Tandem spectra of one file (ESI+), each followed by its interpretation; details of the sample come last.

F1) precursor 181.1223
* 79.054 4 C6H7+
* 83.049 35 C5H7O+ (C6H10O lost)
* 93.070 6 C7H9+ (C4H8O2 lost)
* 95.049 12 C6H7O+ (C5H10O lost)
* 97.065 18 C6H9O+ (C5H8O lost)
* 107.085 6 C8H11+ (C3H6O2 lost)
* 120.044 9
* 121.101 10
* 125.060 97 C7H9O2+ (C4H8 lost)
* 135.080 5 C9H11O+ (C2H6O lost)
* 135.117 4 C10H15+ (CH2O2 lost)
* 145.101 9 C11H13+ (2 H2O lost)
* 163.112 100 C11H15O+ (H2O lost)
* 181.122 35 precursor
Interpretation: Ion C11H17O2+, likely [M+H]+ of C11H16O2; structure open. Elutes at 4.1 min.
Chance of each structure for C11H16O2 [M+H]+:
  3-methyl-1-(7-oxabicyclo[2.2.1]heptan-2-yl)but-2-en-1-one, CC(C)=CC(=O)C1CC2CCC1O2 0.10
  2,2-dimethyl-5,6,7,8-tetrahydro-3H-chromen-4-one, CC1(C)CC(=O)C2=C(CCCC2)O1 0.06
  CC(C)=CC(=O)CC1CCCC1=O (in silico) 0.03
  something else 0.81

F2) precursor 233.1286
* 86.096 2
* 120.081 2
* 144.081 2
* 145.084 5
* 172.099 2
* 174.091 3
* 177.103 1
* 187.124 3
* 190.073 1
* 200.094 4
* 205.098 2
* 215.083 2
* 215.118 100 C13H15N2O+ (H2O lost)
* 233.129 81 precursor
Interpretation: Ion C13H17N2O2+, likely [M+H]+ of C13H16N2O2; structure open. Elutes at 4.1 min.

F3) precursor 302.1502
* 86.096 10
* 99.080 5
* 114.055 21
* 116.071 19
* 130.065 12
* 132.081 23 C9H10N+
* 144.081 16 C10H10N+
* 159.092 100 C10H11N2+
* 170.060 28 C11H8NO+
* 171.076 6
* 172.076 7
* 232.133 9
* 257.128 7 C15H17N2O2+ (CH3NO lost)
* 285.123 60 C16H17N2O3+ (NH3 lost)
Interpretation: Tentative: trp-pro (C16H19N3O3, [M+H]+), NC(Cc1c[nH]c2ccccc12)C(=O)N1CCCC1C(=O)O, or a close isomer. Compound class: Organic acids and derivatives > Carboxylic acids and derivatives. Elutes at 4.2 min.

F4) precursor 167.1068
* 79.054 32 C6H7+ (C4H8O2 lost)
* 81.070 31 C6H9+ (C4H6O2 lost)
* 84.960 23
* 85.065 48 C5H9O+ (C5H6O lost)
* 93.070 37 C7H9+ (C3H6O2 lost)
* 95.085 22 C7H11+ (C3H4O2 lost)
* 107.086 95 C8H11+ (C2H4O2 lost)
* 109.065 100 C7H9O+ (C3H6O lost)
* 121.101 49
* 123.080 69 C8H11O+ (C2H4O lost)
* 125.096 34 C8H13O+ (C2H2O lost)
* 131.085 29 C10H11+ (2 H2O lost)
* 149.096 52 C10H13O+ (H2O lost)
* 167.106 56 precursor
Interpretation: Ion formula C10H15O2+; adduct and structure open. Elutes at 4.2 min.

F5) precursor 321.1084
* 154.050 6 C7H8NO3+
* 233.093 11 C12H13N2O3+ (C3H4O3 lost)
* 257.093 20 C14H13N2O3+ (CH2O2 + H2O lost)
* 258.076 6 C14H12NO4+ (CH5NO2 lost)
* 259.108 6 C14H15N2O3+ (CH2O3 lost)
* 260.092 13 C14H14NO4+ (CH3NO2 lost)
* 261.087 31 C13H13N2O4+ (C2H4O2 lost)
* 275.103 21 C14H15N2O4+ (CH2O2 lost)
* 276.087 8 C14H14NO5+ (CH3NO lost)
* 286.071 6 C15H12NO5+ (H2O + NH3 lost)
* 293.113 5 C14H17N2O5+ (CO lost)
* 303.097 6 C15H15N2O5+ (H2O lost)
* 303.134 13
* 321.108 100 precursor
Interpretation: Ion formula C15H17N2O6+; adduct and structure open. Elutes at 4.2 min.

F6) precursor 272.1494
* 114.055 7 C5H8NO2+
* 126.055 11 C6H8NO2+
* 133.065 6 C9H9O+
* 138.055 8 C7H8NO2+
* 142.123 7 C8H16NO+
* 159.149 22
* 165.091 22 C10H13O2+
* 176.107 9 C11H14NO+ (C2H8O4 lost)
* 185.092 12
* 193.086 7 C11H13O3+ (C2H9NO2 lost)
* 204.102 5 C12H14NO2+ (CH8O3 lost)
* 222.112 100 C12H16NO3+ (CH6O2 lost)
* 240.123 76 C12H18NO4+ (CH4O lost)
* 272.147 6 precursor
Interpretation: Ion C13H22NO5+, likely [M+H]+ of C13H21NO5; structure open. Elutes at 4.2 min.

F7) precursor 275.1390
* 99.044 4 C5H7O2+
* 120.044 15 C7H6NO+
* 147.055 6 C8H7N2O+
* 182.084 4
* 205.098 3
* 211.125 3
* 215.120 3
* 229.100 5
* 239.118 4 C15H15N2O+ (2 H2O lost)
* 242.105 5
* 243.113 21 C14H15N2O2+ (CH4O lost)
* 257.094 4
* 257.128 77 C15H17N2O2+ (H2O lost)
* 275.139 100 precursor
Interpretation: Ion formula C15H19N2O3+; adduct and structure open. Elutes at 4.2 min.

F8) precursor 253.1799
* 85.065 13 C5H9O+
* 99.044 17 C5H7O2+
* 107.086 9 C8H11+
* 111.080 28 C7H11O+
* 119.086 9 C9H11+
* 121.065 9 C8H9O+
* 122.068 7
* 125.096 100 C8H13O+
* 133.101 7 C10H13+
* 149.096 14 C10H13O+
* 150.100 20
* 161.096 8
* 207.100 18
* 235.169 13 C15H23O2+ (H2O lost)
Interpretation: Ion formula C15H25O3+; adduct and structure open. Elutes at 4.2 min.

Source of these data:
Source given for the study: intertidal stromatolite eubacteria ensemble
Mass spectrometer: Q Exactive
Study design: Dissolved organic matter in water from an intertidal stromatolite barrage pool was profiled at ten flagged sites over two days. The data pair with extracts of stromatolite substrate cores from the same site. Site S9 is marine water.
Setting: stromatolite barrage pool
Method: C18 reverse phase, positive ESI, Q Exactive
Material: pool water (dissolved organic matter)
Extract: methanol (100%)
Site: S10
Project: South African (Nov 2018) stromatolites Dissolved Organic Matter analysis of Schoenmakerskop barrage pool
